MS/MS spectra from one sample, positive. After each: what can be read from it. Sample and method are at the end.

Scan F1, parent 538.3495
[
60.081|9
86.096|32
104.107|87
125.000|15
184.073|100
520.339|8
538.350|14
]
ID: Peaks explained: 520.339 C26H51NO7P+, 184.073 C5H15NO4P+, 125.000 C2H6O4P+, 104.107 C5H14NO+, 86.096 C5H12N+, 60.081 C3H10N+. Lipid LPC 18:1;O (C26H52NO8P, [M+H]+); chains and positions are not fixed. (p = 0.91). tR 4.7 min.

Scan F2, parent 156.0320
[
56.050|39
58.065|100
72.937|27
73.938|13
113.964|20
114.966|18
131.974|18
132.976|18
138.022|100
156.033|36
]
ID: Fragment formulas: 138.022 C3H8NO3S+, 58.065 C3H8N+. Ion C3H10NO4S+, likely [M+H]+ of C3H9NO4S; structure open. Likely class: Organic sulfonic acids and derivatives. (p = 0.95). tR 4.7 min.
Possible structures for C3H9NO4S [M+H]+ (probability): Cysteinolic acid, NC(CO)CS(=O)(=O)O, p=13%; CNC(O)CS(=O)(=O)O (in silico), p=5%; 2-[hydroxy(methyl)amino]ethanesulfonic acid, CN(O)CCS(=O)(=O)O, p=4%; 3-amino-2-hydroxypropane-1-sulfonic acid, NCC(O)CS(=O)(=O)O, p=3%; other, p=75%

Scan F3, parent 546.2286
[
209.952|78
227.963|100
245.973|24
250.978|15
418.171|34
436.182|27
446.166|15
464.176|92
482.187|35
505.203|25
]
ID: No annotation. tR 4.7 min.

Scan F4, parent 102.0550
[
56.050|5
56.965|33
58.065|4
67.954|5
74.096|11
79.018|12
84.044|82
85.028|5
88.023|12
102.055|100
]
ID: Main product ions: 84.044 C4H6NO+, 56.050 C3H6N+. Composition C4H8NO2+; not identified further. (p = 1.00). tR 4.7 min.
Possible structures (probability): .gamma.-Amino-.beta.-hydroxybutyric acid, NCC(O)CC(=O)O as [M+H-H2O]+, p=30%; O=C1CC(O)CN1 as [M+H]+, p=6%; other, p=64%

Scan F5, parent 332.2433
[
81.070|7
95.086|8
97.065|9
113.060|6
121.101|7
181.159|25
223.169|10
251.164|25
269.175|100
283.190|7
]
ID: Fragment formulas: 269.175 C15H25O4+, 251.164 C15H23O3+. Ion C17H34NO5+, likely [M+NH4]+ of C17H30O5; structure open. (p = 0.94). tR 4.8 min.

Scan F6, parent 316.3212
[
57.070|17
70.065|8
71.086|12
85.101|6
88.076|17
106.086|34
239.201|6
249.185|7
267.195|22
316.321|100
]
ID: Peaks explained: 85.101 C6H13+, 71.086 C5H11+, 57.070 C4H9+. Composition C19H42NO2+; not identified further. (p = 0.93). tR 4.8 min.

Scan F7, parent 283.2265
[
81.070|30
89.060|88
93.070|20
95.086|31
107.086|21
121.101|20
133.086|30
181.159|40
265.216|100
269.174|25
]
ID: Peaks explained: 265.216 C17H29O2+, 181.159 C12H21O+, 95.086 C7H11+. Composition C17H31O3+; not identified further. (p = 0.97). tR 4.8 min.

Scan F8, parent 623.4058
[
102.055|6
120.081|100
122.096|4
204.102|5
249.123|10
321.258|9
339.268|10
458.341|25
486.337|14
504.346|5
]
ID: Assigned ions: 458.341 C32H44NO+, 120.081 C8H10N+. Composition C37H55N2O6+; not identified further. Likely class: Steroids and steroid derivatives. (p = 0.99). tR 4.8 min.

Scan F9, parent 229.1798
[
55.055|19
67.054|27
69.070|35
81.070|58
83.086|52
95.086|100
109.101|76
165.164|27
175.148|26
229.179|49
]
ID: Peaks explained: 109.101 C8H13+, 95.086 C7H11+. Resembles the [M+H]+ spectrum of FA 18:2;O (m/z 297.2424); the precursor differs by -C5H8. So [M+H]+ of C13H24O3. The link is tentative. tR 4.8 min.

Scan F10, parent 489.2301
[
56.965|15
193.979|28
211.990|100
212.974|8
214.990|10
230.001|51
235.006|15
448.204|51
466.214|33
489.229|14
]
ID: Unknown. tR 4.9 min.

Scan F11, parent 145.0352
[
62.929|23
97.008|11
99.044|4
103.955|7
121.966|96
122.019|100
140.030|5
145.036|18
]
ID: Unknown. tR 4.9 min.

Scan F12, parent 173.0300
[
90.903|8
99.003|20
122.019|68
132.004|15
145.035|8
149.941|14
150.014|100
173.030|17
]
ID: Unknown. tR 4.9 min.

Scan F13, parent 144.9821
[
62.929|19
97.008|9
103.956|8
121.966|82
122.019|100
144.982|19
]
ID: Not annotated. tR 4.9 min.

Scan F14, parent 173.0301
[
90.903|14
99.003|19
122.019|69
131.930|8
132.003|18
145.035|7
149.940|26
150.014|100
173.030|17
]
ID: Unknown. tR 5.0 min.

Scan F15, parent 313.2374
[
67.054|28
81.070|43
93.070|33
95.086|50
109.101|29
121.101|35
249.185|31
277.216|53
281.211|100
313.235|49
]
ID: Main product ions: 277.216 C18H29O2+, 95.086 C7H11+, 81.070 C6H9+. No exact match. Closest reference: FA 18:1;O2 ([M+H]+ 315.2530), shifted by -2.0157 (-H2). That gives C18H32O4 ([M+H]+). The scaffold is a hypothesis. tR 5.0 min.

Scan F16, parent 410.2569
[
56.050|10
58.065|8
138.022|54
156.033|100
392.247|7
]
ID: Fragment formulas: 156.033 C3H10NO4S+, 138.022 C3H8NO3S+, 56.050 C3H6N+. Ion C19H40NO6S+, likely [M+H]+ of C19H39NO6S; structure open. (p = 0.81). tR 5.0 min.

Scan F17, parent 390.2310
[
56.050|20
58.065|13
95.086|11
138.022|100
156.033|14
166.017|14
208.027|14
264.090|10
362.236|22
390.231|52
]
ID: Fragment formulas: 362.236 C18H36NO4S+, 166.017 C4H8NO4S+, 138.022 C3H8NO3S+, 56.050 C3H6N+. Ion formula probably C19H36NO5S+. (p = 0.69). tR 5.0 min.

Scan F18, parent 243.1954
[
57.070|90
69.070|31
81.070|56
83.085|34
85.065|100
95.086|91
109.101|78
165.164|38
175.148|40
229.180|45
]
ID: Ion C14H27O3+, likely [M+H]+ of C14H26O3; structure open. (p = 0.96). tR 5.1 min.
Possible structures for C14H26O3 [M+H]+ (probability): methyl 11-oxotridecanoate, CCC(=O)CCCCCCCCCC(=O)OC, p=13%; other, p=87%

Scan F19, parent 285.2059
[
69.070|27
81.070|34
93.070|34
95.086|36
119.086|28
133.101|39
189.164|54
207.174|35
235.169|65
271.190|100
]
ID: Fragment formulas: 271.190 C15H27O4+, 235.169 C15H23O2+, 189.164 C14H21+. Ion C16H29O4+, likely [M+H]+ of C16H28O4; structure open. (p = 0.90). tR 5.1 min.

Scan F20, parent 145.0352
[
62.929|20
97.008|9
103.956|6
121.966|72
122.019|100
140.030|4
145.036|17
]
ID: No confident match or formula. tR 5.1 min.

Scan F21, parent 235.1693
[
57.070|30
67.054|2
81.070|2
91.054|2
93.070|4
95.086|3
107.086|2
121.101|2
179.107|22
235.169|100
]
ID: Fragment formulas: 179.107 C11H15O2+, 121.101 C9H13+, 95.086 C7H11+, 93.070 C7H9+, 81.070 C6H9+, 57.070 C4H9+. Composition C15H23O2+; not identified further. (p = 1.00) May be an in-source fragment of F19. tR 5.1 min.

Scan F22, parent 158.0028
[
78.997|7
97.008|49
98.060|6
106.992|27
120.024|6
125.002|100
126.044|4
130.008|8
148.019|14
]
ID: Unassigned. tR 5.1 min.

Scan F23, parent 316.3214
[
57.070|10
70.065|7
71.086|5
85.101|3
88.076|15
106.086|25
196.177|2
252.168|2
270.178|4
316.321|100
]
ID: Fragments: 106.086 C4H12NO2+, 88.076 C4H10NO+, 57.070 C4H9+. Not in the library, but it fragments like 2,2'-(Tetradecylimino)diethanol (CCCCCCCCCCCCCCN(CCO)CCO) offset by +14.0157 = +CH2. Ion C19H42NO2+, neutral C19H41NO2. Treat the relationship as a lead only. tR 5.2 min.

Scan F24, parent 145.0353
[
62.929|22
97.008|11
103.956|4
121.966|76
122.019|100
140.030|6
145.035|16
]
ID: Unassigned. tR 5.2 min.

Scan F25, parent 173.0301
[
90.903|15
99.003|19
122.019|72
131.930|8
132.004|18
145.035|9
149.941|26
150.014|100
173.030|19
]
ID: Unknown. tR 5.2 min.

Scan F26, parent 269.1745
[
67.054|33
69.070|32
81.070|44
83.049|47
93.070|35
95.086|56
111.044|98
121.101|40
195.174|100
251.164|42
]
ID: Peaks explained: 195.174 C13H23O+, 111.044 C6H7O2+, 95.086 C7H11+. Composition C15H25O4+; not identified further. (p = 0.99). tR 5.2 min.

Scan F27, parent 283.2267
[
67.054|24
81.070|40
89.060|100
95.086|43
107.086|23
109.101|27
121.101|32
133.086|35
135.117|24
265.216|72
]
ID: Fragments: 265.216 C17H29O2+, 95.086 C7H11+, 81.070 C6H9+. Composition C17H31O3+; not identified further. (p = 0.97). tR 5.3 min.

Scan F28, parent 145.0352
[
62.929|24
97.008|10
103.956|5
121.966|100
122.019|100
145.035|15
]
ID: No confident match or formula. tR 5.3 min.

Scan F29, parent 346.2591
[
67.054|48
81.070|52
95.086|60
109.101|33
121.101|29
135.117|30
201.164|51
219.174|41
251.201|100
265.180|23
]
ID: Peaks explained: 251.201 C16H27O2+, 95.086 C7H11+. Ion C18H36NO5+, likely [M+NH4]+ of C18H32O5; structure open. (p = 0.96). tR 5.3 min.

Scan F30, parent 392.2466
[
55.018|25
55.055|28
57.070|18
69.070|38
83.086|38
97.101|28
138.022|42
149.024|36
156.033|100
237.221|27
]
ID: Composition C19H38NO5S+; not identified further. (p = 0.95). tR 5.3 min.

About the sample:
Organism: Ruegeria arenilitoris
Mass spectrometer: Q Exactive Plus
Preparation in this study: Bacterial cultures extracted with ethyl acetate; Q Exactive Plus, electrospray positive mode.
This injection: extract: ethyl acetate; material: bacterial culture extract from marine coral isolate; method: Q Exactive Plus, positive ESI
Title: 18 Bacterial Strains 03092020
MassIVE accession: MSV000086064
